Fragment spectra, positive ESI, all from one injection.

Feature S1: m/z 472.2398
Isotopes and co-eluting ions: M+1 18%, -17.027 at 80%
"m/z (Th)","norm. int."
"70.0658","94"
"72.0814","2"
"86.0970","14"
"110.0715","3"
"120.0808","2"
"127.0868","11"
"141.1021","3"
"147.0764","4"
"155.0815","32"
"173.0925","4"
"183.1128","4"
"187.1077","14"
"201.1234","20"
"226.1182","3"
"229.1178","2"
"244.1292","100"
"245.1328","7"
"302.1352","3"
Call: Ion C20H34N5O8+, likely [M+H]+ of C20H33N5O8; structure open. (p = 0.93). Retention time: 261 s. CE 35.
Peaks: 244.1292: C10H18N3O4+ | 201.1234: C9H17N2O3+ | 187.1077: C8H15N2O3+ | 173.0925: C7H13N2O3+ | 155.0815: C7H11N2O2+ | 127.0868: C6H11N2O+ | 86.0970: C5H12N+ | 70.0658: C4H8N+

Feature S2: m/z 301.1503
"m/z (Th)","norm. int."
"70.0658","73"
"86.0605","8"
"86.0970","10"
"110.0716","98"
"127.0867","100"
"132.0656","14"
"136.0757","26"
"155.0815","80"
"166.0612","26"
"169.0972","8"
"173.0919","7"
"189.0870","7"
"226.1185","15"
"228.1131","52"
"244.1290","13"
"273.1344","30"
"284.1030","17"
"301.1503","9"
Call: Ion C12H21N4O5+, likely [M+H]+ of C12H20N4O5; structure open. (p = 0.99). Retention time: 263 s. CE 35.
Candidates for C12H20N4O5 [M+H]+, with the chance of each: CC(NC(=O)C1CCCN1C(=O)CN)C(=O)NCC(=O)O (in silico) (0.11) | other (0.89)
Peaks: 301.1503: C12H21N4O5+ precursor | 244.1290: C10H18N3O4+ (C2H3NO lost) | 226.1185: C10H16N3O3+ (C2H5NO2 lost) | 189.0870: C7H13N2O4+ | 173.0919: C7H13N2O3+ | 169.0972: C8H13N2O2+ | 166.0612: C7H8N3O2+ | 155.0815: C7H11N2O2+ | 136.0757: C8H10NO+ | 132.0656: C5H10NO3+ | 127.0867: C6H11N2O+ | 110.0716: C5H8N3+ | 86.0970: C5H12N+ | 86.0605: C4H8NO+ | 70.0658: C4H8N+

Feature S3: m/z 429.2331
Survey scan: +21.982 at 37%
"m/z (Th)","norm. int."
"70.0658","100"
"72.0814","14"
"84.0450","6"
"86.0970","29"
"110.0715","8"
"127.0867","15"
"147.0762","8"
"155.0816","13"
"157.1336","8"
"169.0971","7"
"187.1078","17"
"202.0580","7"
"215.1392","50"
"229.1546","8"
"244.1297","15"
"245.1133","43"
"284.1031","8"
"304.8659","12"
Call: Ion C19H33N4O7+, likely [M+H]+ of C19H32N4O7; structure open. (p = 0.91). Retention time: 265 s. CE 35.
Peaks: 245.1133: C10H17N2O5+ | 244.1297: C10H18N3O4+ | 229.1546: C11H21N2O3+ | 215.1392: C10H19N2O3+ | 187.1078: C8H15N2O3+ | 169.0971: C8H13N2O2+ | 157.1336: C8H17N2O+ | 155.0816: C7H11N2O2+ | 147.0762: C5H11N2O3+ | 127.0867: C6H11N2O+ | 110.0715: C5H8N3+ | 86.0970: C5H12N+ | 84.0450: C4H6NO+ | 72.0814: C4H10N+ | 70.0658: C4H8N+

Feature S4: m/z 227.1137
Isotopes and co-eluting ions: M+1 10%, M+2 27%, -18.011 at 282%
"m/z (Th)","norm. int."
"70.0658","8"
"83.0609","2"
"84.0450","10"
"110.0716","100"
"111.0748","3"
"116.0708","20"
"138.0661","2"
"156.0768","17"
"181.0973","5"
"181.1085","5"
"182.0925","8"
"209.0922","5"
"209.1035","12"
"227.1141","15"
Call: Ion C9H15N4O3+, likely [M+H]+ of C9H14N4O3; structure open. (p = 0.96). Retention time: 265 s. CE 35.
Candidates for C9H14N4O3 [M+H]+, with the chance of each: Alanylhistidine, CC(N)C(=O)NC(Cc1cnc[nH]1)C(=O)O (0.26) | CC(NC(=O)C(N)Cc1cnc[nH]1)C(=O)O (0.04) | Carnosine, NCCC(=O)NC(Cc1cnc[nH]1)C(=O)O (0.03) | other (0.67)
Peaks: 227.1141: C9H15N4O3+ precursor | 209.1035: C9H13N4O2+ (H2O lost) | 182.0925: C8H12N3O2+ (CH3NO lost) | 181.1085: C8H13N4O+ (CH2O2 lost) | 156.0768: C6H10N3O2+ (C3H5NO lost) | 116.0708: C5H10NO2+ | 110.0716: C5H8N3+ | 84.0450: C4H6NO+ | 70.0658: C4H8N+

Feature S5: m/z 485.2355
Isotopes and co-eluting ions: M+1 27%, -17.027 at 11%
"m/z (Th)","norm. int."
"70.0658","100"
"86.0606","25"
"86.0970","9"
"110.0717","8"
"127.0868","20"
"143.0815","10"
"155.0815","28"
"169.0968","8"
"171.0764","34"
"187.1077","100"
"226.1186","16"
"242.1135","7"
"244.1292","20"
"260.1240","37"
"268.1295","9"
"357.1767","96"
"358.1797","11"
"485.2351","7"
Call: Ion C20H33N6O8+, likely [M+H]+ of C20H32N6O8; structure open. (p = 0.95). Retention time: 266 s. CE 35.
Peaks: 485.2351: C20H33N6O8+ precursor | 357.1767: C15H25N4O6+ | 268.1295: C12H18N3O4+ | 260.1240: C10H18N3O5+ | 244.1292: C10H18N3O4+ | 242.1135: C10H16N3O4+ | 226.1186: C10H16N3O3+ | 187.1077: C8H15N2O3+ | 171.0764: C7H11N2O3+ | 169.0968: C8H13N2O2+ | 155.0815: C7H11N2O2+ | 143.0815: C6H11N2O2+ | 127.0868: C6H11N2O+ | 110.0717: C5H8N3+ | 86.0970: C5H12N+ | 86.0606: C4H8NO+ | 70.0658: C4H8N+

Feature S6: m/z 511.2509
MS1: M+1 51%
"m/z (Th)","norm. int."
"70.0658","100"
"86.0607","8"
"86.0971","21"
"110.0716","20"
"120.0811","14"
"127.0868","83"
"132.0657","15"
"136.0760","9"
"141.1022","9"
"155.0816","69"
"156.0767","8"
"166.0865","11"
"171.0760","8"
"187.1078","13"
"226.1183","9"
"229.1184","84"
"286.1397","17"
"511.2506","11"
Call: Ion C22H35N6O8+, likely [M+H]+ of C22H34N6O8; structure open. (p = 0.95). Retention time: 268 s. CE 35.
Candidates for C22H34N6O8 [M+H]+, with the chance of each: CC(NC(=O)C1CCCN1C(=O)CN)C(=O)NCC(=O)N1CCCC1C(=O)N1CC(O)CC1C(=O)O (in silico) (0.11) | other (0.89)
Peaks: 511.2506: C22H35N6O8+ precursor | 286.1397: C12H20N3O5+ | 229.1184: C10H17N2O4+ | 226.1183: C10H16N3O3+ | 187.1078: C8H15N2O3+ | 171.0760: C7H11N2O3+ | 166.0865: C9H12NO2+ | 156.0767: C6H10N3O2+ | 155.0816: C7H11N2O2+ | 141.1022: C7H13N2O+ | 136.0760: C8H10NO+ | 132.0657: C5H10NO3+ | 127.0868: C6H11N2O+ | 120.0811: C8H10N+ | 110.0716: C5H8N3+ | 86.0971: C5H12N+ | 86.0607: C4H8NO+ | 70.0658: C4H8N+

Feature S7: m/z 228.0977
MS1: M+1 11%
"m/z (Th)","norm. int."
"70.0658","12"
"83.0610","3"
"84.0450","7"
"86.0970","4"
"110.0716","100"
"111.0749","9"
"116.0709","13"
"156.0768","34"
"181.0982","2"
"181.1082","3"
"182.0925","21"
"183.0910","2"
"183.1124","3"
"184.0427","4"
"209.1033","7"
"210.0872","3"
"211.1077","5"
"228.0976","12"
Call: Level 3: related to the [M+H]+ ion of C4:0 N-Acyl Histidine, CCCC(=O)NC(Cc1c[nH]cn1)C(=O)O, with +O -CH2 (+1.9793 Da). Likely C9H13N3O4, observed as [M+H]+. Treat the relationship as a lead only. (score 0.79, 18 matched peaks). Retention time: 268 s. CE 35.
Peaks: 228.0976: C9H14N3O4+ precursor | 210.0872: C9H12N3O3+ (H2O lost) | 182.0925: C8H12N3O2+ (CH2O2 lost) | 156.0768: C6H10N3O2+ (C3H4O2 lost) | 116.0709: C5H10NO2+ | 110.0716: C5H8N3+ | 86.0970: C5H12N+ | 84.0450: C4H6NO+ | 83.0610: C4H7N2+ | 70.0658: C4H8N+

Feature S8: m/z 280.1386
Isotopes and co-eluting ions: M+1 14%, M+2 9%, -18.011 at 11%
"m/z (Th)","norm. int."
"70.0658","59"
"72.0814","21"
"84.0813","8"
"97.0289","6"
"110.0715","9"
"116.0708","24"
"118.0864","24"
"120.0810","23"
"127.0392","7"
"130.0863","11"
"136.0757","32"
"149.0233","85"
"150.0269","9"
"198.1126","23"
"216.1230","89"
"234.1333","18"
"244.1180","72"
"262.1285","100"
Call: Ion C11H22NO7+, likely [M+H]+ of C11H21NO7; structure open. (p = 0.98). Retention time: 269 s. CE 35.
Peaks: 262.1285: C11H20NO6+ (H2O lost) | 244.1180: C11H18NO5+ (2 H2O lost) | 234.1333: C10H20NO5+ (CH2O2 lost) | 216.1230: C10H18NO4+ (CH2O2 + H2O lost) | 198.1126: C10H16NO3+ (CH6O4 lost) | 149.0233: C8H5O3+ | 136.0757: C8H10NO+ | 130.0863: C6H12NO2+ | 127.0392: C6H7O3+ | 120.0810: C8H10N+ | 118.0864: C5H12NO2+ | 116.0708: C5H10NO2+ | 97.0289: C5H5O2+ | 84.0813: C5H10N+ | 72.0814: C4H10N+ | 70.0658: C4H8N+

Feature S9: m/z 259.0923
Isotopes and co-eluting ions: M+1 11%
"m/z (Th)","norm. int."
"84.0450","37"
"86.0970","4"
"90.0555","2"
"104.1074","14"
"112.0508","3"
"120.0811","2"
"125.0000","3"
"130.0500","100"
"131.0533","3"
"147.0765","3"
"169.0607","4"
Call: Composition C10H15N2O6+; not identified further. Class: Carboxylic acids and derivatives. (p = 1.00). Retention time: 269 s. CE 35.
Peaks: 130.0500: C5H8NO3+ | 86.0970: C5H12N+ | 84.0450: C4H6NO+

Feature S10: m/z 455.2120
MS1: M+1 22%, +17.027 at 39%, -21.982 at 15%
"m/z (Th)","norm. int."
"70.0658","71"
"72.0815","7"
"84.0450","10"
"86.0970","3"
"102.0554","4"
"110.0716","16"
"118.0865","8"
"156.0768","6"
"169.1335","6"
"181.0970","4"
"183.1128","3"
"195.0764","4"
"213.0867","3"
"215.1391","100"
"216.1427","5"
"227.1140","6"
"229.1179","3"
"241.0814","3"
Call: Ion C20H31N4O8+, likely [M+H]+ of C20H30N4O8; structure open. (p = 0.93). Retention time: 271 s. CE 35.
Candidates for C20H30N4O8 [M+H]+, with the chance of each: CC(C)C(NC(=O)C1CCCN1C(=O)C(CCC(=O)O)NC(=O)C1CCC(=O)N1)C(=O)O (in silico) (0.20) | other (0.80)
Peaks: 215.1391: C10H19N2O3+ | 169.1335: C9H17N2O+ | 156.0768: C6H10N3O2+ | 118.0865: C5H12NO2+ | 110.0716: C5H8N3+ | 102.0554: C4H8NO2+ | 84.0450: C4H6NO+ | 72.0815: C4H10N+ | 70.0658: C4H8N+

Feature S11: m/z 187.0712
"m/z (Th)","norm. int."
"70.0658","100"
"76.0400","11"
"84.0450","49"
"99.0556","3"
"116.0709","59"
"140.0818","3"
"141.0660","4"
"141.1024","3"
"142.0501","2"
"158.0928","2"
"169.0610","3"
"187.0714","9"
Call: Composition C7H11N2O4+; not identified further. (p = 1.00). Retention time: 271 s. CE 35.
Peaks: 187.0714: C7H11N2O4+ precursor | 116.0709: C5H10NO2+ (C2HNO2 lost) | 84.0450: C4H6NO+ | 76.0400: C2H6NO2+ | 70.0658: C4H8N+

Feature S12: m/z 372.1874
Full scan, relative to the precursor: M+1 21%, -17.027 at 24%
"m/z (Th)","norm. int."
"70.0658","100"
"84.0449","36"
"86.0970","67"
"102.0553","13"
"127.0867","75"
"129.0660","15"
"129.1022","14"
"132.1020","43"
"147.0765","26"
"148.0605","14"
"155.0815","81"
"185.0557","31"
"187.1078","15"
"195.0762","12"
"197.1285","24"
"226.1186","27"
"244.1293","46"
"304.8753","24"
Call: Ion C15H26N5O6+, likely [M+H]+ of C15H25N5O6; structure open. (p = 0.94). Retention time: 273 s. CE 35.
Peaks: 244.1293: C10H18N3O4+ | 226.1186: C10H16N3O3+ | 197.1285: C10H17N2O2+ | 195.0762: C9H11N2O3+ | 187.1078: C8H15N2O3+ | 185.0557: C7H9N2O4+ | 155.0815: C7H11N2O2+ | 148.0605: C5H10NO4+ | 147.0765: C5H11N2O3+ | 132.1020: C6H14NO2+ | 129.1022: C6H13N2O+ | 129.0660: C5H9N2O2+ | 127.0867: C6H11N2O+ | 102.0553: C4H8NO2+ | 86.0970: C5H12N+ | 84.0449: C4H6NO+ | 70.0658: C4H8N+

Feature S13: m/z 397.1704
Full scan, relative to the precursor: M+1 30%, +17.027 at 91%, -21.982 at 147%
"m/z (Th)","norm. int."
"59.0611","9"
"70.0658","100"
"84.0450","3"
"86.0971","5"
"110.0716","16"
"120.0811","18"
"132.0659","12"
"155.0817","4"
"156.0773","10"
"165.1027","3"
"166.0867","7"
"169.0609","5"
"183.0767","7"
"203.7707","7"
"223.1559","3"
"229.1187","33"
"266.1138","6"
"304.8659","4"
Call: Ion C17H25N4O7+, likely [M+H]+ of C17H24N4O7; structure open. (p = 0.97). Retention time: 274 s. CE 35.
Candidates for C17H24N4O7 [M+H]+, with the chance of each: O=C1CCC(C(=O)NCC(=O)N2CCCC2C(=O)N2CC(O)CC2C(=O)O)N1 (in silico) (0.20) | other (0.80)
Peaks: 266.1138: C12H16N3O4+ | 229.1187: C10H17N2O4+ | 183.0767: C8H11N2O3+ | 169.0609: C7H9N2O3+ | 166.0867: C9H12NO2+ | 156.0773: C6H10N3O2+ | 155.0817: C7H11N2O2+ | 132.0659: C5H10NO3+ | 120.0811: C8H10N+ | 110.0716: C5H8N3+ | 86.0971: C5H12N+ | 70.0658: C4H8N+ | 59.0611: C2H7N2+

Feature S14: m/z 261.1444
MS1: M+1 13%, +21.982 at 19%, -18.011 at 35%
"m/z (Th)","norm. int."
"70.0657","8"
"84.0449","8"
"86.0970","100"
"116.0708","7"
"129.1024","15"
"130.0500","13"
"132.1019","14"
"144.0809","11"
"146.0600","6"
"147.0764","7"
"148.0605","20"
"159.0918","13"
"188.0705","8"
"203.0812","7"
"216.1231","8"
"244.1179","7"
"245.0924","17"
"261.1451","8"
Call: Ion C11H21N2O5+, likely [M+H]+ of C11H20N2O5; structure open. Class: Carboxylic acids and derivatives. (p = 0.96). Retention time: 275 s. CE 35.
Candidates for C11H20N2O5 [M+H]+, with the chance of each: Leu-Glu, CC(C)CC(N)C(=O)NC(CCC(=O)O)C(=O)O (0.07) | gamma-Glutamylleucine, CC(C)CC(NC(=O)CCC(N)C(=O)O)C(=O)O (0.03) | other (0.90)
Peaks: 261.1451: C11H21N2O5+ precursor | 244.1179: C11H18NO5+ (NH3 lost) | 216.1231: C10H18NO4+ (CH3NO lost) | 159.0918: C10H11N2+ | 148.0605: C5H10NO4+ | 147.0764: C5H11N2O3+ | 146.0600: C9H8NO+ | 144.0809: C10H10N+ | 132.1019: C6H14NO2+ | 130.0500: C5H8NO3+ | 129.1024: C6H13N2O+ | 116.0708: C5H10NO2+ | 86.0970: C5H12N+ | 84.0449: C4H6NO+ | 70.0657: C4H8N+

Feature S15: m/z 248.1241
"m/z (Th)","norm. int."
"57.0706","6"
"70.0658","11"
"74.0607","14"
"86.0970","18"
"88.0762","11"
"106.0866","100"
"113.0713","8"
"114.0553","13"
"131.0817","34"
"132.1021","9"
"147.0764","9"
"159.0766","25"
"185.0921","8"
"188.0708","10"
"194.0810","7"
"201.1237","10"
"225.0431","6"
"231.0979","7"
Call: Ion C9H18N3O5+, likely [M+H]+ of C9H17N3O5; structure open. (p = 0.99). Retention time: 278 s. CE 35.
Peaks: 231.0979: C9H15N2O5+ (NH3 lost) | 185.0921: C8H13N2O3+ (CH5NO2 lost) | 159.0766: C6H11N2O3+ (C3H7NO2 lost) | 147.0764: C5H11N2O3+ | 132.1021: C6H14NO2+ | 131.0817: C5H11N2O2+ | 114.0553: C5H8NO2+ | 113.0713: C5H9N2O+ | 106.0866: C4H12NO2+ | 88.0762: C4H10NO+ | 86.0970: C5H12N+ | 74.0607: C3H8NO+ | 70.0658: C4H8N+ | 57.0706: C4H9+

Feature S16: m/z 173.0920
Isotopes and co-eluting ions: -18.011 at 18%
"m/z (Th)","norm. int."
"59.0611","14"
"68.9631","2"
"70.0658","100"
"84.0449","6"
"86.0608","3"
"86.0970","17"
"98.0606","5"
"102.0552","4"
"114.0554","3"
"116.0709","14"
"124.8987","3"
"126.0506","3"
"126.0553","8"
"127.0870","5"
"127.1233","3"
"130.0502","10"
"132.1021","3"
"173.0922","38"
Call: Composition C7H13N2O3+; not identified further. This ion alone may not settle the call. (p = 0.97). Retention time: 284 s. CE 35.
Peaks: 173.0922: C7H13N2O3+ precursor | 130.0502: C5H8NO3+ (C2H5N lost) | 127.0870: C6H11N2O+ (CH2O2 lost) | 126.0553: C6H8NO2+ (CH5NO lost) | 116.0709: C5H10NO2+ (C2H3NO lost) | 98.0606: C5H8NO+ (C2H5NO2 lost) | 86.0970: C5H12N+ (C2HNO3 lost) | 84.0449: C4H6NO+ (C3H7NO2 lost) | 70.0658: C4H8N+ | 59.0611: C2H7N2+

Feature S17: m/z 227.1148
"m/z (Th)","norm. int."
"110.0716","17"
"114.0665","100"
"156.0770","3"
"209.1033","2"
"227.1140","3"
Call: Ion C9H15N4O3+, likely [M+H]+ of C9H14N4O3; structure open. (p = 0.99). Retention time: 287 s. CE 35.
Peaks: 227.1140: C9H15N4O3+ precursor | 114.0665: C4H8N3O+ | 110.0716: C5H8N3+

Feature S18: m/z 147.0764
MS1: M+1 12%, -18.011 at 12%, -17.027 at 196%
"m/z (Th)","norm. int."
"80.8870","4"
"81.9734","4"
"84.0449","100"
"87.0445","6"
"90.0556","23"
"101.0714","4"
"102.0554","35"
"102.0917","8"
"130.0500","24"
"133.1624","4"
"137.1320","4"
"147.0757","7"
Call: Ion C5H11N2O3+, likely [M+H]+ of C5H10N2O3; structure open. Class: Carboxylic acids and derivatives. (p = 0.93). Retention time: 288 s. CE 35.
Candidates for C5H10N2O3 [M+H]+, with the chance of each: Glycyl-Alanine, CC(NC(=O)CN)C(=O)O (0.07) | Glutamine, NC(=O)CCC(N)C(=O)O (0.05) | other (0.88)
Peaks: 147.0757: C5H11N2O3+ precursor | 130.0500: C5H8NO3+ (NH3 lost) | 102.0554: C4H8NO2+ (CH3NO lost) | 101.0714: C4H9N2O+ (CH2O2 lost) | 90.0556: C3H8NO2+ (C2H3NO lost) | 87.0445: C4H7O2+ (CH4N2O lost) | 84.0449: C4H6NO+ (CH5NO2 lost)

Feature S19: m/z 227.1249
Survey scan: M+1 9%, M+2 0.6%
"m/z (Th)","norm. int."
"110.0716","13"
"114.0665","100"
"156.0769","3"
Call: Composition C8H15N6O2+; not identified further. (p = 0.99). Retention time: 289 s. CE 35.
Peaks: 114.0665: C4H8N3O+ | 110.0716: C5H8N3+

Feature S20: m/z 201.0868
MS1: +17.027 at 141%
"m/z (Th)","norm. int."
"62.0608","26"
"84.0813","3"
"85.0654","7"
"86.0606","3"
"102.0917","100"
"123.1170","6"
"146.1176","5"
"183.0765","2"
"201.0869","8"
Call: Composition C8H13N2O4+; not identified further. (p = 0.95). Retention time: 290 s. CE 35.
Peaks: 201.0869: C8H13N2O4+ precursor | 102.0917: C5H12NO+ (C3HNO3 lost) | 85.0654: C5H9O+ | 62.0608: C2H8NO+

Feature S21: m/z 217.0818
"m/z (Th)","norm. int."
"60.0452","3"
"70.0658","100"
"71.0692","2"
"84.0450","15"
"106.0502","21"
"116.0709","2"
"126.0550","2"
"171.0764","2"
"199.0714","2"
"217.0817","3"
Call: Composition C8H13N2O5+; not identified further. Class: Carboxylic acids and derivatives. (p = 1.00). Retention time: 293 s. CE 35.
Candidates for C8H12N2O5 [M+H]+, with the chance of each: O=C1CCC(C(=O)NC(CO)C(=O)O)N1 (0.41) | other (0.59)
Peaks: 217.0817: C8H13N2O5+ precursor | 106.0502: C3H8NO3+ | 84.0450: C4H6NO+ | 70.0658: C4H8N+

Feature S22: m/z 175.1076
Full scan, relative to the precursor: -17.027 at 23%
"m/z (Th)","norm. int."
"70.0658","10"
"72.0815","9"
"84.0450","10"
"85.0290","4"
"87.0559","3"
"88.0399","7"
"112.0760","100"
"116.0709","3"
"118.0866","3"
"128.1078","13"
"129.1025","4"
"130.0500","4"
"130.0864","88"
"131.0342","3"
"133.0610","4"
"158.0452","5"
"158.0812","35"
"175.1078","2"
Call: Composition C7H15N2O3+; not identified further. (p = 1.00). Retention time: 296 s. CE 35.
Peaks: 175.1078: C7H15N2O3+ precursor | 158.0812: C7H12NO3+ (NH3 lost) | 130.0864: C6H12NO2+ (CH3NO lost) | 130.0500: C5H8NO3+ (C2H7N lost) | 129.1025: C6H13N2O+ (CH2O2 lost) | 112.0760: C6H10NO+ (CH5NO2 lost) | 88.0399: C3H6NO2+ (C4H9NO lost) | 85.0290: C4H5O2+ (C3H10N2O lost) | 84.0450: C4H6NO+ (C3H9NO2 lost) | 72.0815: C4H10N+ | 70.0658: C4H8N+

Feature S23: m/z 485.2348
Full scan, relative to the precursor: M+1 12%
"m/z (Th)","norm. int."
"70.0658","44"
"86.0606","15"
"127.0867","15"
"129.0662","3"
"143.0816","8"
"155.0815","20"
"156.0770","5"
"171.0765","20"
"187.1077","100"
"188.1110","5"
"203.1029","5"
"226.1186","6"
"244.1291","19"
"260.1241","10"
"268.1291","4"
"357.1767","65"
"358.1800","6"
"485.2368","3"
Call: Ion C20H33N6O8+, likely [M+H]+ of C20H32N6O8; structure open. Class: Polypeptides. (p = 0.95). Retention time: 298 s. CE 35.
Peaks: 485.2368: C20H33N6O8+ precursor | 357.1767: C15H25N4O6+ | 260.1241: C10H18N3O5+ | 244.1291: C10H18N3O4+ | 226.1186: C10H16N3O3+ | 203.1029: C8H15N2O4+ | 187.1077: C8H15N2O3+ | 171.0765: C7H11N2O3+ | 156.0770: C6H10N3O2+ | 155.0815: C7H11N2O2+ | 143.0816: C6H11N2O2+ | 127.0867: C6H11N2O+ | 86.0606: C4H8NO+ | 70.0658: C4H8N+

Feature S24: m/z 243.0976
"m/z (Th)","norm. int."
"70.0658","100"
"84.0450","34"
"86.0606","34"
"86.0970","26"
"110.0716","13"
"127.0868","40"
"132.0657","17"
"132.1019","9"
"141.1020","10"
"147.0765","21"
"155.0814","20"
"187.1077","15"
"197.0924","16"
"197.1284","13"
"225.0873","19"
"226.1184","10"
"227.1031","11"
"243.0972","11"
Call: Composition C10H15N2O5+; not identified further. (p = 0.96). Retention time: 300 s. CE 35.
Peaks: 243.0972: C10H15N2O5+ precursor | 225.0873: C10H13N2O4+ (H2O lost) | 197.0924: C9H13N2O3+ (CH2O2 lost) | 187.1077: C8H15N2O3+ (C2O2 lost) | 155.0814: C7H11N2O2+ (C3H4O3 lost) | 147.0765: C5H11N2O3+ (C5H4O2 lost) | 141.1020: C7H13N2O+ | 132.0657: C5H10NO3+ | 127.0868: C6H11N2O+ | 86.0970: C5H12N+ | 86.0606: C4H8NO+ | 84.0450: C4H6NO+ | 70.0658: C4H8N+

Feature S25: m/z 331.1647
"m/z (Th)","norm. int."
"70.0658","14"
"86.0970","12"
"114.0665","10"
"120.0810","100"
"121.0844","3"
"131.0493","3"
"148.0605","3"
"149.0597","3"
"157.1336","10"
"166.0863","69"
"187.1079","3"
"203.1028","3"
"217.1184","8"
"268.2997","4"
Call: Tentative: Phenylalanine (C9H11NO2, [2M+H]+), NC(Cc1ccccc1)C(=O)O, or a close isomer. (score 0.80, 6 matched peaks). Retention time: 300 s. CE 35.
Peaks: 166.0863: C9H12NO2+ | 149.0597: C9H9O2+ | 131.0493: C9H7O+ | 120.0810: C8H10N+

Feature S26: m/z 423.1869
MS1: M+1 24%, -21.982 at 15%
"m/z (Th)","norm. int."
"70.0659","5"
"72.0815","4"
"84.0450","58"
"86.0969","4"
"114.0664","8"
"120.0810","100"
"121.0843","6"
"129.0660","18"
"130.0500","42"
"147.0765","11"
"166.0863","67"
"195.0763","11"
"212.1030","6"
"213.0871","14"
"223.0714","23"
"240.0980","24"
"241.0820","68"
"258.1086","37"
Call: Ion C19H27N4O7+, likely [M+H]+ of C19H26N4O7; structure open. (p = 1.00). Retention time: 300 s. CE 35.
Candidates for C19H26N4O7 [M+H]+, with the chance of each: Glu-Gln-Phe, NC(=O)CCC(NC(=O)C(N)CCC(=O)O)C(=O)NC(Cc1ccccc1)C(=O)O (0.30) | Gln-Glu-Phe, NC(=O)CCC(N)C(=O)NC(CCC(=O)O)C(=O)NC(Cc1ccccc1)C(=O)O (0.06) | other (0.64)
Peaks: 258.1086: C10H16N3O5+ | 241.0820: C10H13N2O5+ | 240.0980: C10H14N3O4+ | 223.0714: C10H11N2O4+ | 213.0871: C9H13N2O4+ | 212.1030: C9H14N3O3+ | 195.0763: C9H11N2O3+ | 166.0863: C9H12NO2+ | 147.0765: C5H11N2O3+ | 130.0500: C5H8NO3+ | 129.0660: C5H9N2O2+ | 120.0810: C8H10N+ | 114.0664: C4H8N3O+ | 86.0969: C5H12N+ | 84.0450: C4H6NO+ | 72.0815: C4H10N+ | 70.0659: C4H8N+

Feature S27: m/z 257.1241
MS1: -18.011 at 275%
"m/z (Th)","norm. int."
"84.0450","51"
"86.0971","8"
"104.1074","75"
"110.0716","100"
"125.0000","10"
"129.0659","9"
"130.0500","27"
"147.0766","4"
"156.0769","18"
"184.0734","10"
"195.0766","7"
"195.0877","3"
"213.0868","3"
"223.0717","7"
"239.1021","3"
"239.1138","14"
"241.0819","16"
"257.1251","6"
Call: Ion C10H17N4O4+, likely [M+H]+ of C10H16N4O4; structure open. (p = 0.89). Retention time: 301 s. CE 35.
Candidates for C10H16N4O4 [M+H]+, with the chance of each: Histidylthreonine, CC(O)C(NC(=O)C(N)Cc1c[nH]cn1)C(=O)O (0.44) | other (0.56)
Peaks: 257.1251: C10H17N4O4+ precursor | 239.1138: C10H15N4O3+ (H2O lost) | 195.0766: C9H11N2O3+ (CH6N2O lost) | 156.0769: C6H10N3O2+ | 147.0766: C5H11N2O3+ | 130.0500: C5H8NO3+ | 129.0659: C5H9N2O2+ | 110.0716: C5H8N3+ | 104.1074: C5H14NO+ | 86.0971: C5H12N+ | 84.0450: C4H6NO+

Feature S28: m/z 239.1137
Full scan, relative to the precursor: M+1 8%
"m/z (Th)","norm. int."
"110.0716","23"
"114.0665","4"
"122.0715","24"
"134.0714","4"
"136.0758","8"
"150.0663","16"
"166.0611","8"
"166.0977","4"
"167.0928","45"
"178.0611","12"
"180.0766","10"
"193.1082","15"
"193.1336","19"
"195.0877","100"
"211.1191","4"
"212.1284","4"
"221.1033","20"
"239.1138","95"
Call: Ion C10H15N4O3+, likely [M+H]+ of C10H14N4O3; structure open. (p = 0.87). Retention time: 301 s. CE 35.
Candidates for C10H14N4O3 [M+H]+, with the chance of each: CC(O)C1NC(=O)C(Cc2cnc[nH]2)NC1=O (in silico) (0.16) | other (0.84)
Peaks: 239.1138: C10H15N4O3+ precursor | 221.1033: C10H13N4O2+ (H2O lost) | 195.0877: C8H11N4O2+ (C2H4O lost) | 193.1082: C9H13N4O+ (CH2O2 lost) | 180.0766: C8H10N3O2+ (C2H5NO lost) | 178.0611: C8H8N3O2+ (C2H7NO lost) | 167.0928: C7H11N4O+ (C3H4O2 lost) | 166.0977: C8H12N3O+ (C2H3NO2 lost) | 166.0611: C7H8N3O2+ (C3H7NO lost) | 150.0663: C7H8N3O+ (C3H7NO2 lost) | 136.0758: C8H10NO+ | 134.0714: C7H8N3+ | 122.0715: C6H8N3+ | 110.0716: C5H8N3+

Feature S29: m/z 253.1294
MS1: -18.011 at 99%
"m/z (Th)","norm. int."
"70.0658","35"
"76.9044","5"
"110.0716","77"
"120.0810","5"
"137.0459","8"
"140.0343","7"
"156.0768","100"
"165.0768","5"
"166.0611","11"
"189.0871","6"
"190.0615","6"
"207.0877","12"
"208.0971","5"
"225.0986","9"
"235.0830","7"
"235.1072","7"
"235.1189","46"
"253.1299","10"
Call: Ion C11H17N4O3+, likely [M+H]+ of C11H16N4O3; structure open. (p = 0.98). Retention time: 303 s. CE 35.
Candidates for C11H16N4O3 [M+H]+, with the chance of each: Pro-His, O=C(O)C(Cc1cnc[nH]1)NC(=O)C1CCCN1 (0.38) | other (0.62)
Peaks: 253.1299: C11H17N4O3+ precursor | 235.1189: C11H15N4O2+ (H2O lost) | 225.0986: C9H13N4O3+ (C2H4 lost) | 207.0877: C9H11N4O2+ (C2H6O lost) | 190.0615: C9H8N3O2+ (C2H9NO lost) | 166.0611: C7H8N3O2+ (C4H9NO lost) | 165.0768: C7H9N4O+ (C4H8O2 lost) | 156.0768: C6H10N3O2+ (C5H7NO lost) | 140.0343: C6H6NO3+ | 137.0459: C5H5N4O+ | 120.0810: C8H10N+ | 110.0716: C5H8N3+ | 70.0658: C4H8N+

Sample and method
Source: Bacteroides thetaiotaomicron
Mass spectrometer: Thermo Q-Exactive HF
Run details: material: microbial cells; strain: ATCC 29148; time: 24 h; treatment: 13C-labelled inulin tracer; method: HILIC-HRMS; sample source: Bacteroides thetaiotaomicron cells
Title: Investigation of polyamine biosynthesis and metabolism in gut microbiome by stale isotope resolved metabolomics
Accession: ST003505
